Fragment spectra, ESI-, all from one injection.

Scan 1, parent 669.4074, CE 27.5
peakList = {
    669.406: (999, "precursor"),
    161.025: (735, "C9H5O3-"),
    71.014: (528, "C3H3O2-"),
    59.014: (518, "C2H3O2-"),
    101.024: (444, "C4H5O3-"),
    507.354: (352, "C26H51O9-"),
    89.024: (270, "C3H5O3-"),
    133.029: (245, "C8H5O2-"),
    85.029: (234, "C4H5O2-"),
    113.025: (210, "C5H5O3-"),
    73.029: (178, "C3H5O2-"),
    135.045: (137, "C8H7O2-"),
    179.035: (96, "C9H7O4-"),
    83.014: (82, "C4H3O2-"),
    119.035: (70, "C4H7O4-"),
    345.303: 68,
    55.019: (63, "C3H3O-"),
    57.035: (60, "C3H5O-")
}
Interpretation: C32H61O14-; most likely C32H62O14 as [M-H]-. No structure assigned.

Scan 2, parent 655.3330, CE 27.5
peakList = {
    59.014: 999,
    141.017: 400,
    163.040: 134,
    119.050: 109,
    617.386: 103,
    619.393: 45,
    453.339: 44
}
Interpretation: No confident match or formula.

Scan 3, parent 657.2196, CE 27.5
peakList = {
    175.040: (999, "C10H7O3-"),
    241.051: (954, "C14H9O4-"),
    337.094: (907, "C16H17O8-"),
    160.017: 849,
    271.098: (827, "C16H15O4-"),
    256.074: (668, "C15H12O4-•"),
    134.037: (380, "C8H6O2-•"),
    193.051: (261, "C10H9O4-"),
    136.017: (208, "C7H4O3-•"),
    213.056: (192, "C13H9O3-"),
    657.222: (156, "precursor"),
    59.014: (154, "C2H3O2-"),
    132.022: 149,
    151.040: (137, "C8H7O3-"),
    191.056: (133, "C7H11O6-"),
    71.014: (121, "C3H3O2-"),
    101.024: (92, "C4H5O3-"),
    597.292: 83
}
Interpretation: C33H37O14-; most likely C33H38O14 as [M-H]-. No structure assigned.

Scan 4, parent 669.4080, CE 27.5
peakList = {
    669.409: (999, "precursor"),
    59.014: (549, "C2H3O2-"),
    71.014: (526, "C3H3O2-"),
    101.024: (497, "C4H5O3-"),
    507.354: (257, "C26H51O9-"),
    85.030: (247, "C4H5O2-"),
    89.024: (243, "C3H5O3-"),
    113.025: (236, "C5H5O3-"),
    73.029: (176, "C3H5O2-"),
    83.014: (95, "C4H3O2-"),
    99.009: (83, "C4H3O3-"),
    623.308: 80,
    609.350: (72, "C29H53O13- loss of C3H8O"),
    61.988: 68,
    161.046: (63, "C6H9O5-"),
    55.019: (60, "C3H3O-"),
    57.035: (55, "C3H5O-"),
    345.303: 52
}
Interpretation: Composition C32H61O14-; not identified further.

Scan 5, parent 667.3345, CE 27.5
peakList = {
    607.314: (999, "C32H47O11- loss of C2H4O2"),
    71.014: (391, "C3H3O2-"),
    101.024: (356, "C4H5O3-"),
    59.014: (298, "C2H3O2-"),
    113.025: (181, "C5H5O3-"),
    85.030: (176, "C4H5O2-"),
    73.029: (175, "C3H5O2-"),
    89.024: (126, "C3H5O3-"),
    99.009: (91, "C4H3O3-"),
    475.272: (78, "C27H39O7-"),
    161.045: (73, "C6H9O5-"),
    83.014: (69, "C4H3O2-"),
    55.019: (48, "C3H3O-"),
    313.219: (46, "C21H29O2-")
}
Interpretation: Composition C34H51O13-; not identified further. Likely class: Steroids and steroid derivatives.

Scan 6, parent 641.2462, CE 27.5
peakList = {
    581.225: (999, "C28H37O13- loss of C2H4O2"),
    59.014: (358, "C2H3O2-"),
    71.014: (192, "C3H3O2-"),
    138.033: (172, "C7H6O3-•"),
    419.173: (163, "C22H27O8-"),
    373.130: (141, "C20H21O7-"),
    135.045: 133,
    89.024: (131, "C3H5O3-"),
    153.056: (119, "C8H9O3-"),
    404.148: 119,
    101.025: (105, "C4H5O3-"),
    359.113: (95, "C19H19O7-"),
    371.114: (89, "C20H19O7-"),
    358.107: 84,
    85.029: (75, "C4H5O2-"),
    123.009: 71,
    113.025: (60, "C5H5O3-"),
    389.124: (59, "C20H21O8-")
}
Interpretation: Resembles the [M+HCOO]- spectrum of a known compound (COc1cc(C2c3c(cc(OC)c(O)c3OC)CC(COC3OC(CO)C(O)C(O)C3O)C2CO)cc(OC)c1O, m/z 627.2294); the precursor differs by +CH2. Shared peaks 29, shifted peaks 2. So [M+HCOO]- of C29H40O13. Suggests one more CH2 (methylated form or homolog). Treat the relationship as a lead only.

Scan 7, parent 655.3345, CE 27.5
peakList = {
    609.330: (999, "C32H49O11- loss of CH2O2"),
    101.024: (390, "C4H5O3-"),
    71.014: (386, "C3H3O2-"),
    59.014: (314, "C2H3O2-"),
    73.029: (193, "C3H5O2-"),
    85.030: (190, "C4H5O2-"),
    89.024: (169, "C3H5O3-"),
    113.025: (167, "C5H5O3-"),
    83.014: (77, "C4H3O2-"),
    477.287: (75, "C27H41O7-"),
    99.009: (74, "C4H3O3-"),
    161.046: (61, "C6H9O5-"),
    55.019: (49, "C3H3O-")
}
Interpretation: Tentative composition C33H51O13-.

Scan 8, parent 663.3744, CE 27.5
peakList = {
    87.045: (999, "C4H7O2-"),
    59.014: (470, "C2H3O2-"),
    497.292: (245, "C30H41O6-")
}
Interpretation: Composition C36H55O11-; not identified further.
Structure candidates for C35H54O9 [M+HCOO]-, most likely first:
CCC(=O)OC1C(O)CC2C(=CCC3C2(C)C(=O)CC2(C)C(C(C)(O)C(=O)CCC(C)(C)OC(C)=O)C(O)CC32C)C1(C)C 0.09
CCC(=O)OC1CC2C(=CCC3C2(C)C(=O)CC2(C)C(C(C)(O)C(=O)CCC(C)(C)OC(C)=O)C(O)CC32C)C(C)(C)C1O 0.05
COC1CC(OC2CCC3(C)C(CCC4C3CCC3(C)C(C5=CC(=O)OC5)C(OC(=O)CC(C)C)CC43O)C2)OC(C)C1O 0.04
other 0.82

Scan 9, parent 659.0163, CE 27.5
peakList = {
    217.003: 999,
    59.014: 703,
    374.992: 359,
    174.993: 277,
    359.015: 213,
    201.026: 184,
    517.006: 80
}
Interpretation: No confident match or formula.

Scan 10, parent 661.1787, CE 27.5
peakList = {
    191.056: (999, "C7H11O6-"),
    661.178: (327, "precursor"),
    135.045: (239, "C8H7O2-"),
    179.035: (200, "C9H7O4-"),
    93.035: (190, "C6H5O-"),
    85.029: (83, "C4H5O2-"),
    161.025: (83, "C9H5O3-"),
    59.014: (68, "C2H3O2-"),
    160.017: 64,
    87.009: (58, "C3H3O3-"),
    173.046: (52, "C7H9O5-"),
    175.040: (48, "C10H7O3-"),
    241.052: 40
}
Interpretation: C31H33O16-; most likely C31H34O16 as [M-H]-. No structure assigned.

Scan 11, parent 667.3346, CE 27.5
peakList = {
    607.314: (999, "C32H47O11- loss of C2H4O2"),
    101.024: (361, "C4H5O3-"),
    71.014: (356, "C3H3O2-"),
    59.014: (333, "C2H3O2-"),
    85.030: (175, "C4H5O2-"),
    73.029: (172, "C3H5O2-"),
    89.024: (171, "C3H5O3-"),
    113.024: (133, "C5H5O3-"),
    475.270: (118, "C27H39O7-"),
    99.009: (97, "C4H3O3-"),
    83.014: (89, "C4H3O2-"),
    161.046: (75, "C6H9O5-"),
    313.218: (55, "C21H29O2-"),
    55.019: (54, "C3H3O-")
}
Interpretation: Composition C34H51O13-; not identified further. Likely class: Steroids and steroid derivatives.

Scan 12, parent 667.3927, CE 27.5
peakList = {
    667.392: (999, "precursor"),
    59.014: (873, "C2H3O2-"),
    71.014: (836, "C3H3O2-"),
    101.024: (636, "C4H5O3-"),
    85.030: (465, "C4H5O2-"),
    61.988: 441,
    505.341: 400,
    607.307: 374,
    113.025: (318, "C5H5O3-"),
    89.025: (303, "C3H5O3-"),
    73.030: (291, "C3H5O2-"),
    123.045: (186, "C7H7O2-"),
    116.929: 172,
    83.014: (164, "C4H3O2-"),
    547.292: 135,
    57.035: (81, "C3H5O-"),
    55.019: (79, "C3H3O-"),
    99.009: (78, "C4H3O3-")
}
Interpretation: Composition C32H59O14-; not identified further.

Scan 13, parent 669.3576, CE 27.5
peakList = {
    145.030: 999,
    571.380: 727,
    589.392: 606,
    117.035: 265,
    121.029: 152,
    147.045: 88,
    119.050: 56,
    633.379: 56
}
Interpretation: Unassigned.

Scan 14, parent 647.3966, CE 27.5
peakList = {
    134.037: (999, "C8H6O2-•"),
    193.051: (699, "C10H9O4-"),
    647.397: (649, "precursor"),
    453.338: (280, "C30H45O3-"),
    149.061: (92, "C9H9O2-"),
    119.051: (67, "C8H7O-"),
    117.035: (64, "C8H5O-"),
    178.027: 60,
    160.016: 45,
    161.025: (40, "C9H5O3-")
}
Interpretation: Composition C40H55O7-; not identified further. Likely class: Prenol lipids.

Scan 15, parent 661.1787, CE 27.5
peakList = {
    191.056: (999, "C7H11O6-"),
    661.180: (265, "precursor"),
    135.045: (259, "C8H7O2-"),
    93.035: (182, "C6H5O-"),
    179.035: (155, "C9H7O4-"),
    161.025: (123, "C9H5O3-"),
    85.030: (77, "C4H5O2-"),
    61.988: 56,
    515.139: 49,
    87.009: (48, "C3H3O3-"),
    173.046: (48, "C7H9O5-"),
    59.014: (40, "C2H3O2-")
}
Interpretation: C31H33O16-; most likely C31H34O16 as [M-H]-. No structure assigned.

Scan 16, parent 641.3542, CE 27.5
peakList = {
    641.356: (999, "precursor"),
    71.014: (629, "C3H3O2-"),
    101.024: (488, "C4H5O3-"),
    59.014: (449, "C2H3O2-"),
    85.030: (377, "C4H5O2-"),
    113.025: (278, "C5H5O3-"),
    479.301: (197, "C27H43O7-"),
    73.029: (187, "C3H5O2-"),
    161.046: (156, "C6H9O5-"),
    89.024: (139, "C3H5O3-"),
    83.014: (138, "C4H3O2-"),
    99.009: (106, "C4H3O3-"),
    55.019: (97, "C3H3O-"),
    95.014: (65, "C5H3O2-"),
    57.035: (54, "C3H5O-")
}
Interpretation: Composition C33H53O12-; not identified further. Likely class: Steroids and steroid derivatives.

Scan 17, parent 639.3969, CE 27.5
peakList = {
    639.398: (999, "precursor"),
    71.014: (419, "C3H3O2-"),
    59.014: (325, "C2H3O2-"),
    101.024: (275, "C4H5O3-"),
    85.030: (224, "C4H5O2-"),
    73.029: (191, "C3H5O2-"),
    89.024: (179, "C3H5O3-"),
    113.024: (145, "C5H5O3-"),
    507.355: (145, "C26H51O9-"),
    99.009: (91, "C4H3O3-"),
    83.014: (73, "C4H3O2-"),
    55.019: (62, "C3H3O-"),
    116.929: 42,
    57.034: (41, "C3H5O-"),
    95.014: (38, "C5H3O2-"),
    345.301: (38, "C20H41O4-"),
    75.009: (35, "C2H3O3-"),
    161.046: (35, "C6H9O5-")
}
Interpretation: C31H59O13-; most likely C31H60O13 as [M-H]-. No structure assigned.

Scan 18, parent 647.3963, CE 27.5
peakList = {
    134.038: (999, "C8H6O2-•"),
    193.051: (709, "C10H9O4-"),
    647.397: (679, "precursor"),
    453.338: (230, "C30H45O3-"),
    149.061: (75, "C9H9O2-"),
    160.017: 58,
    117.035: (54, "C8H5O-"),
    178.028: 54
}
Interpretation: Composition C40H55O7-; not identified further. Likely class: Prenol lipids.

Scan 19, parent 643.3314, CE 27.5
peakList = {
    643.336: (999, "precursor"),
    71.014: (393, "C3H3O2-"),
    101.024: (305, "C4H5O3-"),
    59.014: (296, "C2H3O2-"),
    349.239: (207, "C21H33O4-"),
    89.024: (198, "C3H5O3-"),
    85.030: (195, "C4H5O2-"),
    73.029: (173, "C3H5O2-"),
    511.292: (147, "C27H43O9-"),
    113.025: (137, "C5H5O3-"),
    99.009: (112, "C4H3O3-"),
    83.014: (55, "C4H3O2-"),
    149.046: (47, "C5H9O5-"),
    161.046: (42, "C6H9O5-"),
    191.057: (41, "C7H11O6-"),
    95.014: (38, "C5H3O2-"),
    55.019: (34, "C3H3O-"),
    143.035: (34, "C6H7O4-")
}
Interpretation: C32H51O13-; most likely C32H52O13 as [M-H]-. No structure assigned.

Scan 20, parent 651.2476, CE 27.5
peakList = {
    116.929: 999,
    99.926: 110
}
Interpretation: No confident match or formula.

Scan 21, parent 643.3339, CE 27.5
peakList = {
    643.337: (999, "precursor"),
    59.014: (801, "C2H3O2-"),
    89.025: (589, "C3H5O3-"),
    71.014: (565, "C3H3O2-"),
    583.260: 505,
    87.009: (492, "C3H3O3-"),
    101.025: (374, "C4H5O3-"),
    61.988: 341,
    85.030: (267, "C4H5O2-"),
    191.056: (247, "C7H11O6-"),
    349.240: 225,
    99.009: (217, "C4H3O3-"),
    73.030: (214, "C3H5O2-"),
    96.960: 192,
    113.024: (165, "C5H5O3-"),
    149.045: (131, "C5H9O5-"),
    125.025: (125, "C6H5O3-"),
    135.046: (101, "C8H7O2-")
}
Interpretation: Composition C32H51O13-; not identified further.

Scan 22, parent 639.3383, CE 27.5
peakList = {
    639.339: (999, "precursor"),
    59.014: (850, "C2H3O2-"),
    71.014: (773, "C3H3O2-"),
    101.024: (525, "C4H5O3-"),
    89.024: (466, "C3H5O3-"),
    113.025: (356, "C5H5O3-"),
    85.030: (329, "C4H5O2-"),
    161.046: (206, "C6H9O5-"),
    73.029: (176, "C3H5O2-"),
    119.035: (173, "C4H7O4-"),
    179.056: (153, "C6H11O6-"),
    221.067: (152, "C8H13O7-"),
    83.014: (136, "C4H3O2-"),
    95.014: (91, "C5H3O2-"),
    55.019: (87, "C3H3O-"),
    99.009: (80, "C4H3O3-"),
    131.035: (69, "C5H7O4-"),
    87.009: (68, "C3H3O3-")
}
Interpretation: C33H51O12-; most likely C33H52O12 as [M-H]-. No structure assigned.

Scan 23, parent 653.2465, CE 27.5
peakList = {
    89.024: (999, "C3H5O3-"),
    71.014: (931, "C3H3O2-"),
    59.014: (892, "C2H3O2-"),
    293.088: (535, "C11H17O9-"),
    109.030: (500, "C6H5O2-"),
    153.020: (478, "C7H5O4-"),
    125.024: (434, "C6H5O3-"),
    191.056: (367, "C7H11O6-"),
    233.067: (288, "C9H13O7-"),
    160.053: (210, "C10H8O2-•"),
    101.025: (190, "C4H5O3-"),
    135.045: (182, "C8H7O2-"),
    329.140: (175, "C19H21O5-"),
    73.030: (172, "C3H5O2-"),
    85.030: (167, "C4H5O2-"),
    99.009: (161, "C4H3O3-"),
    161.025: (154, "C9H5O3-"),
    97.030: (131, "C5H5O2-")
}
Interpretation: C31H41O15-; most likely C31H42O15 as [M-H]-. No structure assigned.

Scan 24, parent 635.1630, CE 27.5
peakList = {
    191.056: (999, "C7H11O6-"),
    161.024: (475, "C9H5O3-"),
    635.163: (440, "precursor"),
    135.045: (400, "C8H7O2-"),
    177.056: (284, "C10H9O3-"),
    179.035: (282, "C9H7O4-"),
    93.035: (187, "C6H5O-"),
    133.030: (156, "C8H5O2-"),
    85.030: (95, "C4H5O2-"),
    221.046: (93, "C11H9O5-"),
    323.078: (81, "C15H15O8-"),
    87.009: (65, "C3H3O3-"),
    96.960: 65,
    109.029: (65, "C6H5O2-"),
    59.014: (57, "C2H3O2-"),
    71.014: (56, "C3H3O2-"),
    149.061: (56, "C9H9O2-"),
    116.928: 54
}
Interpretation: C29H31O16-; most likely C29H32O16 as [M-H]-. No structure assigned.

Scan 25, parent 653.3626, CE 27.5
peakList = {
    617.386: (999, "C39H53O6- loss of HCl"),
    163.040: (974, "C9H7O3-"),
    119.050: (813, "C8H7O-"),
    453.339: (267, "C30H45O3-"),
    145.030: (63, "C9H5O2-")
}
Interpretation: C39H54ClO6-; most likely C39H54O6 as [M+Cl]-. No structure assigned.

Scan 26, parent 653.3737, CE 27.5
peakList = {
    653.375: (999, "precursor"),
    96.960: (836, "HO4S-"),
    79.957: 129,
    241.003: (108, "C6H9O8S-"),
    80.965: (62, "HO3S-"),
    138.971: (50, "C2H3O5S-")
}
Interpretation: C35H57O9S-; most likely C35H58O9S as [M-H]-. No structure assigned. Likely class: Steroids and steroid derivatives.

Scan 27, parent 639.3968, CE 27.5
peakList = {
    639.398: (999, "precursor"),
    88.988: (660, "C2HO4-"),
    59.014: (417, "C2H3O2-"),
    71.014: (387, "C3H3O2-"),
    89.024: (331, "C3H5O3-"),
    101.024: (317, "C4H5O3-"),
    557.245: 235,
    61.988: 183,
    507.354: (183, "C26H51O9-"),
    85.030: (177, "C4H5O2-"),
    60.993: (158, "CHO3-"),
    113.025: (158, "C5H5O3-"),
    73.030: (155, "C3H5O2-"),
    96.960: 142,
    99.009: (119, "C4H3O3-"),
    345.302: (88, "C20H41O4-"),
    83.014: (84, "C4H3O2-"),
    105.020: (69, "C3H5O4-")
}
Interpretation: Composition C31H59O13-; not identified further.

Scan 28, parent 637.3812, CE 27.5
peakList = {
    637.382: (999, "precursor"),
    71.014: (445, "C3H3O2-"),
    59.014: (345, "C2H3O2-"),
    101.024: (270, "C4H5O3-"),
    85.030: (214, "C4H5O2-"),
    89.024: (208, "C3H5O3-"),
    73.029: (177, "C3H5O2-"),
    505.340: (173, "C26H49O9-"),
    113.025: (148, "C5H5O3-"),
    99.009: (84, "C4H3O3-"),
    83.014: (78, "C4H3O2-"),
    55.019: (47, "C3H3O-"),
    125.025: (39, "C6H5O3-"),
    161.046: (35, "C6H9O5-"),
    111.009: (32, "C5H3O3-"),
    121.102: (32, "C9H13-"),
    95.014: (31, "C5H3O2-"),
    57.035: (28, "C3H5O-")
}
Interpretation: C31H57O13-; most likely C31H58O13 as [M-H]-. No structure assigned.

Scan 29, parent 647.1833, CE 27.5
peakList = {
    191.056: (999, "C7H11O6-"),
    161.024: (403, "C9H5O3-"),
    135.045: (188, "C8H7O2-"),
    455.120: (151, "C20H23O12-"),
    647.184: (139, "precursor"),
    85.030: (114, "C4H5O2-"),
    179.035: (97, "C9H7O4-"),
    133.030: (79, "C8H5O2-"),
    93.035: (54, "C6H5O-")
}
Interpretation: C27H35O18-; most likely C27H36O18 as [M-H]-. No structure assigned.

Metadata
Study organism: Crataegus pinnatifida
Mass spectrometer: Q Exactive
Study: Reference metabolome of Crataegus pinnatifida, several tissues, redundant spectra removed
